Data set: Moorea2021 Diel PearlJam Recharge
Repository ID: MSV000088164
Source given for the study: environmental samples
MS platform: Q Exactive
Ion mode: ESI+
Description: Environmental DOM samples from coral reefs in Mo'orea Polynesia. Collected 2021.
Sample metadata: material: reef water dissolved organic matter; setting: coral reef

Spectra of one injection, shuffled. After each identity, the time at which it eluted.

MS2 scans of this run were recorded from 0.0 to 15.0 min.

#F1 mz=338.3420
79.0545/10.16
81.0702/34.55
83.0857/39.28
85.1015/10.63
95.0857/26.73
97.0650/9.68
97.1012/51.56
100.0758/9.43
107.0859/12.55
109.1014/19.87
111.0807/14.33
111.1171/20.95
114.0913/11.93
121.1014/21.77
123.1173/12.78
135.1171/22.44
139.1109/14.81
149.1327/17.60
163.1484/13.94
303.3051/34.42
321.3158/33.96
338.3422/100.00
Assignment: Ion formula C22H44NO+; adduct and structure open. Retention 11.52 min.
Assigned peaks: 79.0545: C6H7+ | 81.0702: C6H9+ | 83.0857: C6H11+ | 85.1015: C6H13+ | 95.0857: C7H11+ | 97.0650: C6H9O+ | 97.1012: C7H13+ | 100.0758: C5H10NO+ | 107.0859: C8H11+ | 109.1014: C8H13+ | 111.0807: C7H11O+ | 111.1171: C8H15+ | 114.0913: C6H12NO+ | 121.1014: C9H13+ | 123.1173: C9H15+ | 135.1171: C10H15+ | 149.1327: C11H17+ | 163.1484: C12H19+ | 303.3051: C22H39+ (H2O + NH3 lost) | 321.3158: C22H41O+ (NH3 lost) | 338.3422: precursor

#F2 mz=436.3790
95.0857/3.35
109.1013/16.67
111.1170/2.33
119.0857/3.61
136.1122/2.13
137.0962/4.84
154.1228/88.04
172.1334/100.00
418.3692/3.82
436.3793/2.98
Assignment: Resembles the [M+H]+ spectrum of FA 18:1 amide of gamma-aminobutyric acid (m/z 368.3159); the precursor differs by +C5H8. Formula C27H49NO3, [M+H]+. Treat the relationship as a lead only. Retention 11.49 min.
Assigned peaks: 95.0857: C7H11+ | 109.1013: C8H13+ | 137.0962: C9H13O+ | 154.1228: C9H16NO+ | 172.1334: C9H18NO2+ | 436.3793: precursor

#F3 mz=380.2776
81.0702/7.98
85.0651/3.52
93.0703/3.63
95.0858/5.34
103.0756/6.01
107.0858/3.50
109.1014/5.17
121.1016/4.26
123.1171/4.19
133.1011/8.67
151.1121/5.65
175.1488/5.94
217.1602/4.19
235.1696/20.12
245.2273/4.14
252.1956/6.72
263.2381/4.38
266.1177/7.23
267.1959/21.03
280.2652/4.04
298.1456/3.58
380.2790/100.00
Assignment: Ion formula C20H39NNaO4+; adduct and structure open. This ion alone may not settle the call. Retention 10.58 min.
Assigned peaks: 81.0702: C6H9+ | 85.0651: C5H9O+ | 93.0703: C7H9+ | 95.0858: C7H11+ | 103.0756: C5H11O2+ | 107.0858: C8H11+ | 109.1014: C8H13+ | 121.1016: C9H13+ | 123.1171: C9H15+ | 133.1011: C10H13+ | 151.1121: C10H15O+ | 175.1488: C13H19+ | 245.2273: C18H29+ | 252.1956: C15H26NO2+ | 263.2381: C18H31O+ | 267.1959: C16H27O3+ | 280.2652: C18H34NO+ | 380.2790: precursor

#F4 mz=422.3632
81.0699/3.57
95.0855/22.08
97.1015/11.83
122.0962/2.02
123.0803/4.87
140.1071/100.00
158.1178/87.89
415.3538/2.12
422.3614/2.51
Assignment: Likely formula C26H47NO3 ([M+H]+, ion C26H48NO3+). Retention 11.39 min.
Assigned peaks: 95.0855: C7H11+ | 97.1015: C7H13+ | 123.0803: C8H11O+ | 140.1071: C8H14NO+ | 158.1178: C8H16NO2+ | 422.3614: precursor

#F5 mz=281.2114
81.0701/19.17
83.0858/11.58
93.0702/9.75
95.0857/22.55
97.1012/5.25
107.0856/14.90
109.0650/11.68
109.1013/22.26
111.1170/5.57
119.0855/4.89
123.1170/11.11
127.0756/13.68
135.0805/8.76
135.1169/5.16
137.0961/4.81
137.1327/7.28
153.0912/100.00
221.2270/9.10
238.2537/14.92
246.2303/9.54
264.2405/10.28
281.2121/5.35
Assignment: Ion formula C17H29O3+; adduct and structure open. Retention 10.71 min.
Assigned peaks: 81.0701: C6H9+ | 83.0858: C6H11+ | 93.0702: C7H9+ | 95.0857: C7H11+ | 97.1012: C7H13+ | 107.0856: C8H11+ | 109.0650: C7H9O+ | 109.1013: C8H13+ | 111.1170: C8H15+ | 119.0855: C9H11+ | 123.1170: C9H15+ | 127.0756: C7H11O2+ | 135.0805: C9H11O+ | 135.1169: C10H15+ | 137.0961: C9H13O+ | 137.1327: C10H17+ | 153.0912: C9H13O2+ | 281.2121: precursor

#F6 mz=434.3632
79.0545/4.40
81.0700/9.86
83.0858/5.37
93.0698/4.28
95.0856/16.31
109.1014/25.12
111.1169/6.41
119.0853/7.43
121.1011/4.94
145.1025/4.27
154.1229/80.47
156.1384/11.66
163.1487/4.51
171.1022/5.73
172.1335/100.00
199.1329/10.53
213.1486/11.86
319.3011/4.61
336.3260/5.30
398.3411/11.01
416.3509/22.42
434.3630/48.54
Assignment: Ion formula C27H48NO3+; adduct and structure open. Retention 11.20 min.
Assigned peaks: 79.0545: C6H7+ | 81.0700: C6H9+ | 83.0858: C6H11+ | 93.0698: C7H9+ | 95.0856: C7H11+ | 109.1014: C8H13+ | 111.1169: C8H15+ | 119.0853: C9H11+ | 121.1011: C9H13+ | 154.1229: C9H16NO+ | 156.1384: C9H18NO+ | 163.1487: C12H19+ | 171.1022: C9H15O3+ | 172.1335: C9H18NO2+ | 199.1329: C11H19O3+ | 213.1486: C12H21O3+ | 319.3011: C22H39O+ | 336.3260: C22H42NO+ (C5H6O2 lost) | 398.3411: C27H44NO+ (2 H2O lost) | 416.3509: C27H46NO2+ (H2O lost) | 434.3630: precursor

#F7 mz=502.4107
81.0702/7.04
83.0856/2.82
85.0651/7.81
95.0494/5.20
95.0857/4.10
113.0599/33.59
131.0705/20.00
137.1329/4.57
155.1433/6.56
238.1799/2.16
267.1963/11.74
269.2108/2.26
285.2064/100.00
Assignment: Ion formula C28H56NO6+; adduct and structure open. Retention 11.65 min.
Assigned peaks: 81.0702: C6H9+ | 85.0651: C5H9O+ | 95.0494: C6H7O+ | 95.0857: C7H11+ | 113.0599: C6H9O2+ | 131.0705: C6H11O3+ | 137.1329: C10H17+ | 155.1433: C10H19O+ | 267.1963: C16H27O3+ | 285.2064: C16H29O4+

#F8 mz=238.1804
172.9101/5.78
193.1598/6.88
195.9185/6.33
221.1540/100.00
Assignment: Ion formula C14H24NO2+; adduct and structure open. Retention 10.59 min.
Assigned peaks: 193.1598: C13H21O+ (CH3NO lost) | 221.1540: C14H21O2+ (NH3 lost)

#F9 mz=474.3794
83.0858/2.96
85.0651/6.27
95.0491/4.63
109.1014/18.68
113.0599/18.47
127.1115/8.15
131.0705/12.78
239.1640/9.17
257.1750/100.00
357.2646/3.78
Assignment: Ion formula C26H52NO6+; adduct and structure open. Retention 11.28 min.
Assigned peaks: 85.0651: C5H9O+ | 95.0491: C6H7O+ | 109.1014: C8H13+ | 113.0599: C6H9O2+ | 127.1115: C8H15O+ | 131.0705: C6H11O3+ | 239.1640: C14H23O3+ | 257.1750: C14H25O4+

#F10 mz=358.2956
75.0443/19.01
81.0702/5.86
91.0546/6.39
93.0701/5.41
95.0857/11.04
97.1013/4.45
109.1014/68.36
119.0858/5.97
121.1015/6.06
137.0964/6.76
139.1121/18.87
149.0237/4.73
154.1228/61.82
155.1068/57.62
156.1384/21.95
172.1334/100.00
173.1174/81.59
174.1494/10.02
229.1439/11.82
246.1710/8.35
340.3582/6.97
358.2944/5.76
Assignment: Ion formula C20H40NO4+; adduct and structure open. Retention 10.58 min.
Assigned peaks: 75.0443: C3H7O2+ | 81.0702: C6H9+ | 91.0546: C7H7+ | 93.0701: C7H9+ | 95.0857: C7H11+ | 97.1013: C7H13+ | 109.1014: C8H13+ | 119.0858: C9H11+ | 121.1015: C9H13+ | 137.0964: C9H13O+ | 139.1121: C9H15O+ | 154.1228: C9H16NO+ | 155.1068: C9H15O2+ | 156.1384: C9H18NO+ | 172.1334: C9H18NO2+ | 173.1174: C9H17O3+ | 174.1494: C9H20NO2+ | 229.1439: C12H21O4+ | 246.1710: C12H24NO4+ | 358.2944: precursor

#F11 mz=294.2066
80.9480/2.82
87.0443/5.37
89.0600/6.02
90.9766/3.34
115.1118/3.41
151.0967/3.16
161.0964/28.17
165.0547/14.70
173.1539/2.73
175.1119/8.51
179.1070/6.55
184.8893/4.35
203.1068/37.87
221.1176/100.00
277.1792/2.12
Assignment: Ion formula C17H28NO3+; adduct and structure open. Retention 10.46 min.
Assigned peaks: 87.0443: C4H7O2+ | 161.0964: C11H13O+ | 165.0547: C9H9O3+ | 175.1119: C12H15O+ | 179.1070: C11H15O2+ | 221.1176: C13H17O3+ (C4H11N lost)

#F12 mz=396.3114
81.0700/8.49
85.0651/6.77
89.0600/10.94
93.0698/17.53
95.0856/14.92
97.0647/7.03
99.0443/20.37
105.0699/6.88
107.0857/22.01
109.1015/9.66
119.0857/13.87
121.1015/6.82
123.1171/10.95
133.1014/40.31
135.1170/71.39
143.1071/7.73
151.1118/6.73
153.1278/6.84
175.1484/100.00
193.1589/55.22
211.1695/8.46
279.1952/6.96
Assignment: Ion formula C23H42NO4+; adduct and structure open. Retention 10.70 min.
Assigned peaks: 81.0700: C6H9+ | 85.0651: C5H9O+ | 93.0698: C7H9+ | 95.0856: C7H11+ | 97.0647: C6H9O+ | 99.0443: C5H7O2+ | 105.0699: C8H9+ | 107.0857: C8H11+ | 109.1015: C8H13+ | 119.0857: C9H11+ | 121.1015: C9H13+ | 123.1171: C9H15+ | 133.1014: C10H13+ | 135.1170: C10H15+ | 143.1071: C8H15O2+ | 151.1118: C10H15O+ | 153.1278: C10H17O+ | 175.1484: C13H19+ | 193.1589: C13H21O+ | 211.1695: C13H23O2+ | 279.1952: C17H27O3+

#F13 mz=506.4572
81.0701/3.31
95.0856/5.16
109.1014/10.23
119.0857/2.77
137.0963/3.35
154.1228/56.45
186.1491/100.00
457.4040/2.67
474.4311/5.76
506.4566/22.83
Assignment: Ion formula C32H60NO3+; adduct and structure open. Retention 11.81 min.
Assigned peaks: 95.0856: C7H11+ | 109.1014: C8H13+ | 154.1228: C9H16NO+ | 186.1491: C10H20NO2+ | 474.4311: C31H56NO2+ (CH4O lost) | 506.4566: precursor

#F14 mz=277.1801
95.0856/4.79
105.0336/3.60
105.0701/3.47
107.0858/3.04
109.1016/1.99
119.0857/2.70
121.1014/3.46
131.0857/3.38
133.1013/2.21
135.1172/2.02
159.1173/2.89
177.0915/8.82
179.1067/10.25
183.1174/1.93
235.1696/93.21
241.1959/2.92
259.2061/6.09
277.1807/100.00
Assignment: Ion formula C17H25O3+; adduct and structure open. Retention 10.52 min.
Assigned peaks: 95.0856: C7H11+ | 177.0915: C11H13O2+ | 179.1067: C11H15O2+ (C6H10O lost) | 235.1696: C15H23O2+ (C2H2O lost) | 277.1807: precursor

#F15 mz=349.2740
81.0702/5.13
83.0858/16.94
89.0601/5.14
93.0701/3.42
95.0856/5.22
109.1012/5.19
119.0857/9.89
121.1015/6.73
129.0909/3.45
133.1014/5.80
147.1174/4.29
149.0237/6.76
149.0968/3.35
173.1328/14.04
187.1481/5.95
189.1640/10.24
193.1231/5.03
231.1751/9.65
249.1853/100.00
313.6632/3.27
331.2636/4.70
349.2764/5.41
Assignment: Ion formula C22H37O3+; adduct and structure open. Retention 10.84 min.
Assigned peaks: 81.0702: C6H9+ | 83.0858: C6H11+ | 95.0856: C7H11+ | 109.1012: C8H13+ | 119.0857: C9H11+ | 121.1015: C9H13+ | 133.1014: C10H13+ | 147.1174: C11H15+ | 173.1328: C13H17+ | 187.1481: C14H19+ | 189.1640: C14H21+ | 193.1231: C12H17O2+ | 231.1751: C16H23O+ | 249.1853: C16H25O2+ | 331.2636: C22H35O2+ (H2O lost) | 349.2764: precursor

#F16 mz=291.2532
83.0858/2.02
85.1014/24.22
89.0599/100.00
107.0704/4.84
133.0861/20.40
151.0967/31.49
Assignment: Likely formula C16H34O4 ([M+H]+, ion C16H35O4+). Class: Organooxygen compounds. Retention 10.45 min.
Assigned peaks: 85.1014: C6H13+ | 107.0704: C4H11O3+ | 151.0967: C6H15O4+
Ranked candidates for C16H34O4 [M+H]+: 2-[2-(2-decoxyethoxy)ethoxy]ethanol, CCCCCCCCCCOCCOCCOCCO 30% | 2-[2-[2-(8-methylnonoxy)ethoxy]ethoxy]ethanol, CC(C)CCCCCCCOCCOCCOCCO 16% | 2-[2-[2-(7-methylnonoxy)ethoxy]ethoxy]ethanol, CCC(C)CCCCCCOCCOCCOCCO 6% | 2-[2-[2-(3-methylnonoxy)ethoxy]ethoxy]ethanol, CCCCCCC(C)CCOCCOCCOCCO 6% | not listed 42%

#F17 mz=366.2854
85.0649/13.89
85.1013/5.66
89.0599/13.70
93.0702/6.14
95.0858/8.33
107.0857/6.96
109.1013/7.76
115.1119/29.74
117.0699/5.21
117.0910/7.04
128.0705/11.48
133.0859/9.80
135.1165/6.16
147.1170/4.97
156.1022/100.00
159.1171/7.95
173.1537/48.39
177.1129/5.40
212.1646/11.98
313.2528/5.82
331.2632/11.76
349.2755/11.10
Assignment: Ion formula C18H40NO6+; adduct and structure open. Retention 10.58 min.
Assigned peaks: 85.0649: C5H9O+ | 85.1013: C6H13+ | 89.0599: C4H9O2+ | 93.0702: C7H9+ | 95.0858: C7H11+ | 107.0857: C8H11+ | 109.1013: C8H13+ | 115.1119: C7H15O+ | 117.0699: C9H9+ | 117.0910: C6H13O2+ | 133.0859: C6H13O3+ | 135.1165: C10H15+ | 147.1170: C11H15+ | 156.1022: C8H14NO2+ | 159.1171: C12H15+ | 173.1537: C10H21O2+ | 177.1129: C8H17O4+
